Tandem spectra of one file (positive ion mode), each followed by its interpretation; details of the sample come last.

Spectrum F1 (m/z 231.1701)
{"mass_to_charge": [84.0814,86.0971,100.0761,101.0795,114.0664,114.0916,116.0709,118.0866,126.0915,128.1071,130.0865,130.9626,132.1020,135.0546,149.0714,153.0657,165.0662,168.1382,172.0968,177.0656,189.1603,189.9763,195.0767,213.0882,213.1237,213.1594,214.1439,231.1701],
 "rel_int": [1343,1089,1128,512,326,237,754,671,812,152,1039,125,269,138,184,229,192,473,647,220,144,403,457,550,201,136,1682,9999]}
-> C11H23N2O3+; most likely C11H22N2O3 as [M+H]+. No structure assigned. Estimated probability 0.93. It comes off at 59 s.
Structure candidates for C11H22N2O3 [M+H]+, most likely first: 2-(5-aminopentanoylamino)-4-methylpentanoic acid, CC(C)CC(NC(=O)CCCCN)C(=O)O: 0.23 | 2-[(4-amino-2-methylbutanoyl)amino]-4-methylpentanoic acid, CC(C)CC(NC(=O)C(C)CCN)C(=O)O: 0.06 | other: 0.71
Assigned peaks: 84.0814: C5H10N+ | 86.0971: C5H12N+ | 100.0761: C5H10NO+ | 114.0916: C6H12NO+ | 116.0709: C5H10NO2+ | 118.0866: C5H12NO2+ | 126.0915: C7H12NO+ | 128.1071: C7H14NO+ | 130.0865: C6H12NO2+ | 132.1020: C6H14NO2+ | 168.1382: C10H18NO+ | 172.0968: C8H14NO3+ | 189.1603: C9H21N2O2+ | 213.1594: C11H21N2O2+ | 214.1439: C11H20NO3+ | 231.1701: C11H23N2O3+ (precursor)

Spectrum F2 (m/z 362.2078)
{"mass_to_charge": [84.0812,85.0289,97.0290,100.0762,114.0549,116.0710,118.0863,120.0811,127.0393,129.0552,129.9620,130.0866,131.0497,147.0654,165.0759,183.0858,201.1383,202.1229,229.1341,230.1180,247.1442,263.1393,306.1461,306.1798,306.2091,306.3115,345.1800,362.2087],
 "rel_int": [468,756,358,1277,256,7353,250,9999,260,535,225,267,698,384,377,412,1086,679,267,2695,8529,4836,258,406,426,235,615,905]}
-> C19H28N3O4+; most likely C19H27N3O4 as [M+H]+. No structure assigned. Estimated probability 0.96. It comes off at 63 s.
Structure candidates for C19H27N3O4 [M+H]+, most likely first: NCCCCC(=O)NC(Cc1ccccc1)C(=O)N1CCCC1C(=O)O (in silico): 0.17 | Val-Phe-Pro, CC(C)C(N)C(=O)NC(Cc1ccccc1)C(=O)N1CCCC1C(=O)O: 0.04 | other: 0.79
Assigned peaks: 84.0812: C5H10N+ | 85.0289: C4H5O2+ | 100.0762: C5H10NO+ | 116.0710: C5H10NO2+ | 120.0811: C8H10N+ | 129.0552: C6H9O3+ | 131.0497: C9H7O+ | 201.1383: C13H17N2+ | 202.1229: C13H16NO+ | 230.1180: C14H16NO2+ | 247.1442: C14H19N2O2+ | 263.1393: C14H19N2O3+ | 362.2087: C19H28N3O4+ (precursor)

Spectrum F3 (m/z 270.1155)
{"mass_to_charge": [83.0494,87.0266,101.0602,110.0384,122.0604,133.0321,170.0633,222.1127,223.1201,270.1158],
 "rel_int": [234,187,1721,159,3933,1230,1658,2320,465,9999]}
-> Ion C13H20NO3S+; neutral C13H19NO3S, RDBE 5; structure open. It comes off at 139 s.
Assigned peaks: 83.0494: C5H7O+ | 87.0266: C4H7S+ | 101.0602: C5H9O2+ | 122.0604: C7H8NO+ | 133.0321: C5H9O2S+ | 170.0633: C8H12NOS+ | 222.1127: C12H16NO3+ | 223.1201: C12H17NO3+• | 270.1158: C13H20NO3S+ (precursor)

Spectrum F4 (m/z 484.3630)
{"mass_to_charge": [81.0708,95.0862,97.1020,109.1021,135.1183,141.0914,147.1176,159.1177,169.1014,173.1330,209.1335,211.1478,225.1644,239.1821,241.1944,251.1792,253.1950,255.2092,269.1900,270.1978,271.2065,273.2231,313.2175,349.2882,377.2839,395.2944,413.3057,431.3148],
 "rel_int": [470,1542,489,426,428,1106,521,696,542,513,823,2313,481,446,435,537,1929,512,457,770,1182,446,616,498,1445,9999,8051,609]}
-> C27H50NO6+; most likely C27H46O6 as [M+NH4]+. No structure assigned. Estimated probability 0.97. It comes off at 384 s.
Structure candidates for C27H46O6 [M+NH4]+, most likely first: CC(CCCC(C)C1C(O)CC2C3C(O)CC4CC(O)CCC4(C)C3CC(O)C21C)C(=O)O: 0.18 | CC(CCCC(C)C1CCC2C3C(O)CC4CC(O)C(O)CC4(C)C3CC(O)C12C)C(=O)O: 0.08 | CC(CCCC(C)C1CCC2C3C(O)C(O)C4CC(O)CCC4(C)C3CC(O)C12C)C(=O)O: 0.04 | CC(CCC(O)C(C)C1CCC2C3C(O)CC4CC(O)CCC4(C)C3CC(O)C12C)C(=O)O: 0.03 | other: 0.67
Assigned peaks: 81.0708: C6H9+ | 95.0862: C7H11+ | 97.1020: C7H13+ | 109.1021: C8H13+ | 141.0914: C8H13O2+ | 147.1176: C11H15+ | 159.1177: C12H15+ | 169.1014: C13H13+ | 173.1330: C13H17+ | 209.1335: C16H17+ | 211.1478: C16H19+ | 225.1644: C17H21+ | 251.1792: C19H23+ | 253.1950: C19H25+ | 349.2882: C26H37+ | 395.2944: C27H39O2+ | 413.3057: C27H41O3+ | 431.3148: C27H43O4+

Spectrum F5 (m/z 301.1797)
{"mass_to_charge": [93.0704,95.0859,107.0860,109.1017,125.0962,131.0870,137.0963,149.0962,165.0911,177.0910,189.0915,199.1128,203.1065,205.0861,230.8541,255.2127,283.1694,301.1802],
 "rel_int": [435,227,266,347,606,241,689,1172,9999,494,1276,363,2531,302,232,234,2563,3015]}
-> Ion formula C19H25O3+; adduct and structure open. Estimated probability 0.96. It comes off at 453 s.
Assigned peaks: 93.0704: C7H9+ | 125.0962: C8H13O+ | 137.0963: C9H13O+ | 149.0962: C10H13O+ | 165.0911: C10H13O2+ | 177.0910: C11H13O2+ | 189.0915: C12H13O2+ | 203.1065: C13H15O2+ | 283.1694: C19H23O2+ | 301.1802: C19H25O3+ (precursor)

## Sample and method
Organism or sample type: Mus musculus
MS platform: Q Exactive
Extract: methanol-water (4:1)
Material: feces
Health: healthy
Method: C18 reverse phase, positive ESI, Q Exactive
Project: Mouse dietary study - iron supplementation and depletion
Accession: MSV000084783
